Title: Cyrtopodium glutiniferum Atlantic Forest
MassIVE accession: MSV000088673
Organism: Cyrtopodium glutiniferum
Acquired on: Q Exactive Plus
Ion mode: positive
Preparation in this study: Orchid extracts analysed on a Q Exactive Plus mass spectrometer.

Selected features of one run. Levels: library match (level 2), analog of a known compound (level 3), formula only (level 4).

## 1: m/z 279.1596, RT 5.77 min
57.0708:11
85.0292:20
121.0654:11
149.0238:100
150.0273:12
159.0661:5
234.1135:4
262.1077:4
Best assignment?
Fragments: 149.0238 C8H5O3+, 85.0292 C4H5O2+. Likely formula C16H22O4 ([M+H]+, ion C16H23O4+). (p = 0.94).
Candidates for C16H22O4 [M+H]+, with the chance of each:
Dibutyl phthalate, CCCCOC(=O)c1ccccc1C(=O)OCCCC (0.30)
Octyl hydrogen phthalate, CCCCCCCCOC(=O)c1ccccc1C(=O)O (0.11)
Diisobutyl phthalate, CC(C)COC(=O)c1ccccc1C(=O)OCC(C)C (0.10)
MEHP, CCCCC(CC)COC(=O)c1ccccc1C(=O)O (0.06)
Butyl isobutyl phthalate, CCCCOC(=O)c1ccccc1C(=O)OCC(C)C (0.05)
not listed (0.38)

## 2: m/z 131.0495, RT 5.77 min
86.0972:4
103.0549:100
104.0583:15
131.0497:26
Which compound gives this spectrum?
Composition C9H7O+; not identified further. (p = 1.00).
Candidates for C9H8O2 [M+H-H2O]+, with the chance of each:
Cinnamic acid, O=C(O)C=Cc1ccccc1 (0.30)
not listed (0.70)

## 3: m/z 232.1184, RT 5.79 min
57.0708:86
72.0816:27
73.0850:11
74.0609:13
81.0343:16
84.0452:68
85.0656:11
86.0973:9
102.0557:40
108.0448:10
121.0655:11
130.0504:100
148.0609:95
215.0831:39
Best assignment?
Likely formula C10H17NO5 ([M+H]+, ion C10H18NO5+). Class: Carboxylic acids and derivatives. (p = 0.99)

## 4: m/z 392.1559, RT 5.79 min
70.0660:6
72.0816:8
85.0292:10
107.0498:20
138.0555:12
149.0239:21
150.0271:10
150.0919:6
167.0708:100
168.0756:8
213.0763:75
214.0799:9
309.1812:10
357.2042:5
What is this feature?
Composition C16H26NO10+; not identified further. (p = 1.00)

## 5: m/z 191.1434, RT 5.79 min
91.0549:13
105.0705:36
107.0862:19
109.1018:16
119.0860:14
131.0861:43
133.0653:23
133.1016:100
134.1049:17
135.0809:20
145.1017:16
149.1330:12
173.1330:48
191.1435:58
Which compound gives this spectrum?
Composition C13H19O+; not identified further. (p = 1.00)

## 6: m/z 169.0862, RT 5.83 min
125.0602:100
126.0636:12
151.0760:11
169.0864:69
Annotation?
Composition C9H13O3+; not identified further. (p = 0.99)

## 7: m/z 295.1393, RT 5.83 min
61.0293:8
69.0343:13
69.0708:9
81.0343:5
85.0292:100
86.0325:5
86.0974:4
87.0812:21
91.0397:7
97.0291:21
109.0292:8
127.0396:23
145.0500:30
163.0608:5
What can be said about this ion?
Likely formula C12H22O8 ([M+H]+, ion C12H23O8+). (p = 0.98)

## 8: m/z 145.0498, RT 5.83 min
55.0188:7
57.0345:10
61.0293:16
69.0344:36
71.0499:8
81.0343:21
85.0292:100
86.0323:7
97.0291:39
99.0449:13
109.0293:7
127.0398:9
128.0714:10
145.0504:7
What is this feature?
Composition C6H9O4+; not identified further. (p = 1.00)

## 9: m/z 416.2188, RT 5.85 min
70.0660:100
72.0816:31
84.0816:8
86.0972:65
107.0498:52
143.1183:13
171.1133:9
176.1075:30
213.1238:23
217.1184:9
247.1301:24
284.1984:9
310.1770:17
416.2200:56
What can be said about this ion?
Likely formula C22H29N3O5 ([M+H]+, ion C22H30N3O5+). Class: Carboxylic acids and derivatives. (p = 0.94)

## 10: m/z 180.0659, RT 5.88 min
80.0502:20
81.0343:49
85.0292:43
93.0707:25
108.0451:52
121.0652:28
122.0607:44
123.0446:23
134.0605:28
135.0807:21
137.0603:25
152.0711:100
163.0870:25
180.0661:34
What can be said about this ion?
Likely formula C9H9NO3 ([M+H]+, ion C9H10NO3+). (p = 0.71).
Candidates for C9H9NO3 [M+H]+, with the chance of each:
Erbstatin, O=CNC=Cc1cc(O)ccc1O (0.39)
CC1C(=O)OCc2ccc(C=O)n21 (0.05)
5-hydroxy-3-methyl-2H-1,3-benzoxazole-2-carbaldehyde, CN1c2cc(O)ccc2OC1C=O (0.04)
not listed (0.52)

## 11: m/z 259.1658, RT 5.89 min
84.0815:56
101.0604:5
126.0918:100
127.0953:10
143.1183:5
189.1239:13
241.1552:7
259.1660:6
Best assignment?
Likely formula C12H22N2O4 ([M+H]+, ion C12H23N2O4+). (p = 0.99).
Candidates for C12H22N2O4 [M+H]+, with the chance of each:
CCCC(=O)NC(CCCCNC(C)=O)C(=O)O (in silico) (0.20)
CCCC(=O)NCCCCC(NC(C)=O)C(=O)O (in silico) (0.04)
not listed (0.76)

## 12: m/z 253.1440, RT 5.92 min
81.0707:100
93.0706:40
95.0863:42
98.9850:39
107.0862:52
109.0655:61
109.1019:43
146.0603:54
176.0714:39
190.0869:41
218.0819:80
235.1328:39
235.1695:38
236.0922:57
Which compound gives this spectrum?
Peaks explained: 109.0655 C7H9O+, 81.0707 C6H9+. Composition C14H21O4+; not identified further. (p = 0.95)

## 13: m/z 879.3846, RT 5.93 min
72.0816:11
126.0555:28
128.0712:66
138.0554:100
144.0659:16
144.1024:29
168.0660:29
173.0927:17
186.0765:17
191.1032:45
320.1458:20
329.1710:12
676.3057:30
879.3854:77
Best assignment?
Main product ions: 191.1032 C7H15N2O4+, 168.0660 C8H10NO3+, 138.0554 C7H8NO2+, 128.0712 C6H10NO2+. Likely formula C36H58N6O19 ([M+H]+, ion C36H59N6O19+). (p = 0.90).
Candidates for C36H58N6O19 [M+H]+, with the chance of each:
CC(=O)NC1C(OC2C3COC(O3)C(NC(C)=O)C2OC(C)C(=O)NC(C(=O)NC(CCC(=O)NC(CCCC(N)C(=O)O)C(=O)O)C(=O)O)C(C)C)OC(CO)C(O)C1O (in silico) (0.17)
not listed (0.83)

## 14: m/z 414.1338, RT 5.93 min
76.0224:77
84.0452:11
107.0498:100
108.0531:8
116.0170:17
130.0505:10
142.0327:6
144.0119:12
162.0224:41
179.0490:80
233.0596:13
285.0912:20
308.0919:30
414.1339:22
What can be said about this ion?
S-(4-Hydroxybenzyl)glutathione, C17H23N3O7S, [M+H]+, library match (level 2). SMILES NC(CCC(=O)NC(CSCc1ccc(O)cc1)C(=O)NCC(=O)O)C(=O)O The isomer C=CC=CC=CC(=O)NC(CCC(=O)NC(CS)C(=O)NCC(=O)O)C(=O)O fits about as well.

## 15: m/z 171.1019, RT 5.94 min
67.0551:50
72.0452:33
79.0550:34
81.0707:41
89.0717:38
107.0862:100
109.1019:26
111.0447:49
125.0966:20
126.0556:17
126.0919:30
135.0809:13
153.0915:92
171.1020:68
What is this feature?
Likely formula C9H14O3 ([M+H]+, ion C9H15O3+). (p = 0.96)

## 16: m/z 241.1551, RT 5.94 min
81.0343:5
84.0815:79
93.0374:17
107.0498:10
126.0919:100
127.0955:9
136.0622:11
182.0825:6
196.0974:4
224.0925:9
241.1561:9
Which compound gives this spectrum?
Composition C12H21N2O3+; not identified further. (p = 0.99)

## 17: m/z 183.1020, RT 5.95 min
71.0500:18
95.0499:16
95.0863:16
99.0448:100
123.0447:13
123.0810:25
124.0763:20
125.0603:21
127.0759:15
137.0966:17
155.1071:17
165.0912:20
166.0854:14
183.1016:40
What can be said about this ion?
Composition C10H15O3+; not identified further. (p = 1.00)

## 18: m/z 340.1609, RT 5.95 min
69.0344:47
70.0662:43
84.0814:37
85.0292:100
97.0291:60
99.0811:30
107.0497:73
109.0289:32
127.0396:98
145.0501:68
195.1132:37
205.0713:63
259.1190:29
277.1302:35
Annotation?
Peaks explained: 127.0396 C6H7O3+, 107.0497 C7H7O+, 85.0292 C4H5O2+. Composition C13H26NO9+; not identified further. (p = 1.00)

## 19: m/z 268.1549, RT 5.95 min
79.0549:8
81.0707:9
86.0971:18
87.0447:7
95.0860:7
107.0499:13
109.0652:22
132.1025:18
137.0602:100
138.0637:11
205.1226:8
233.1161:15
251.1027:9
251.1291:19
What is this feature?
Fragment formulas: 251.1291 C14H19O4+, 137.0602 C8H9O2+, 109.0652 C7H9O+. Composition C14H22NO4+; not identified further. (p = 1.00)

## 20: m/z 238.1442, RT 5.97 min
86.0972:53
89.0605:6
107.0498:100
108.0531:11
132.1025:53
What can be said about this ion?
Likely formula C13H19NO3 ([M+H]+, ion C13H20NO3+). (p = 0.99)

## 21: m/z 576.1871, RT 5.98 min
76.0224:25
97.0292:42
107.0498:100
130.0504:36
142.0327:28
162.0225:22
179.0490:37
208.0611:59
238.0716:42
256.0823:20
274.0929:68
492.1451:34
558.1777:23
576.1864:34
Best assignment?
Likely formula C23H33N3O12S ([M+H]+, ion C23H34N3O12S+). (p = 0.98)

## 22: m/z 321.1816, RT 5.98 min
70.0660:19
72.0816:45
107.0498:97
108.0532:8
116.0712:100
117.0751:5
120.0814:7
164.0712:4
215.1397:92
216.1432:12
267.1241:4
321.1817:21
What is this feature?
Fragment formulas: 215.1397 C10H19N2O3+, 116.0712 C5H10NO2+, 107.0498 C7H7O+, 72.0816 C4H10N+. Likely formula C17H24N2O4 ([M+H]+, ion C17H25N2O4+). (p = 0.97).
Candidates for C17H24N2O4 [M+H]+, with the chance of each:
CC(C)C(NCc1ccccc1O)C(=O)N1CCCC1C(=O)O (in silico) (0.13)
not listed (0.87)

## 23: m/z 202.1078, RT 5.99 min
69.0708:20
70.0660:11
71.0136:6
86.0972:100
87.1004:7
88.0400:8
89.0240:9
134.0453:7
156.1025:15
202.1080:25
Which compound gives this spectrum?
Composition C9H16NO4+; not identified further. (p = 0.99)

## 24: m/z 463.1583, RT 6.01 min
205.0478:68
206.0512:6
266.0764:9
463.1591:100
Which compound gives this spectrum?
Likely formula C21H28O10 ([M+Na]+, ion C21H28NaO10+). (p = 0.90).
Candidates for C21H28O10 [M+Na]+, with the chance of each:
COc1cc(C(O)C(CO)Oc2c(OC)cc(C(O)C(O)CO)cc2OC)ccc1O (0.23)
not listed (0.77)

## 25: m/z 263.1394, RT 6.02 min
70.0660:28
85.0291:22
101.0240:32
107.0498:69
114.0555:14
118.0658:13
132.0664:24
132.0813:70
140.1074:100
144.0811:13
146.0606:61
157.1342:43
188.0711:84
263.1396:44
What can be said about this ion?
Composition C14H19N2O3+; not identified further. (p = 1.00)

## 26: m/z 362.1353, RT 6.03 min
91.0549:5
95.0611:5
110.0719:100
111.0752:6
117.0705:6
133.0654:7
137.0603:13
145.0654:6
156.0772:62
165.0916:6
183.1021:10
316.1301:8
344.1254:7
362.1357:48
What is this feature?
Likely formula C17H19N3O6 ([M+H]+, ion C17H20N3O6+). (p = 0.97)

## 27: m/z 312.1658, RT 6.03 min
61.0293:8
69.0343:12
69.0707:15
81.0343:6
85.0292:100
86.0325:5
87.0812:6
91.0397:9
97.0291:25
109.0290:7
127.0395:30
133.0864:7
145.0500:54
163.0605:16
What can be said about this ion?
Likely formula C12H22O8 ([M+NH4]+, ion C12H26NO8+). (p = 0.97)

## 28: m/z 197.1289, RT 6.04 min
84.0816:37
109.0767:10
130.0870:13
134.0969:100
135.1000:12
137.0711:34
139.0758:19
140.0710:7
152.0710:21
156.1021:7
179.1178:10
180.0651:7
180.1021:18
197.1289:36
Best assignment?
Composition C10H17N2O2+; not identified further. (p = 1.00).
Candidates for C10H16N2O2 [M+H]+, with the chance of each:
alpha-Amino-1H-pyrrole-1-hexanoic acid, NC(CCCCn1cccc1)C(=O)O (0.09)
Amyclenomycin, NC1C=CC(CCC(N)C(=O)O)C=C1 (0.06)
not listed (0.85)

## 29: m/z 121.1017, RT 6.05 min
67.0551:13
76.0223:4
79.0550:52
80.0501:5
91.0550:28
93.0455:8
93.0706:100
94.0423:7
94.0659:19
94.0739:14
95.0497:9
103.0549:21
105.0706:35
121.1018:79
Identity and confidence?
Composition C9H13+; not identified further. May be an in-source fragment. (p = 0.96)

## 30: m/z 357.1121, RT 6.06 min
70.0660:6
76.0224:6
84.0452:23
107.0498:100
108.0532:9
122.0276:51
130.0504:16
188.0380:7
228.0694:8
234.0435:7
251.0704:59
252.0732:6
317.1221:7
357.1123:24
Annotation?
Peaks explained: 251.0704 C8H15N2O5S+, 122.0276 C3H8NO2S+, 107.0498 C7H7O+. Likely formula C15H20N2O6S ([M+H]+, ion C15H21N2O6S+). (p = 0.93)

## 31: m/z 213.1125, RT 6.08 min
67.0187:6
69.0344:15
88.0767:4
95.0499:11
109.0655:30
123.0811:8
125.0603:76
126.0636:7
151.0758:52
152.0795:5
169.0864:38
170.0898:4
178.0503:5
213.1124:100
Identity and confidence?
Main product ions: 151.0758 C9H11O2+, 125.0603 C7H9O2+. Likely formula C11H16O4 ([M+H]+, ion C11H17O4+). (p = 0.96)

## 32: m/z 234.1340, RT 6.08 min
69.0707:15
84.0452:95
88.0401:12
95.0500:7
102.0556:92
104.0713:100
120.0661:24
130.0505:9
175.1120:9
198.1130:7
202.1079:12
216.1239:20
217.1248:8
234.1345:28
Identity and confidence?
Likely formula C10H19NO5 ([M+H]+, ion C10H20NO5+). Class: Carboxylic acids and derivatives. (p = 0.97)

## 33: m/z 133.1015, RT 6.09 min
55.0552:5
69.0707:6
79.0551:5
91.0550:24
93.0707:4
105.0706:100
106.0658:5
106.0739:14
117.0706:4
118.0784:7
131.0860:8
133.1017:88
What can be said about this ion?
Composition C10H13+; not identified further. (p = 1.00)
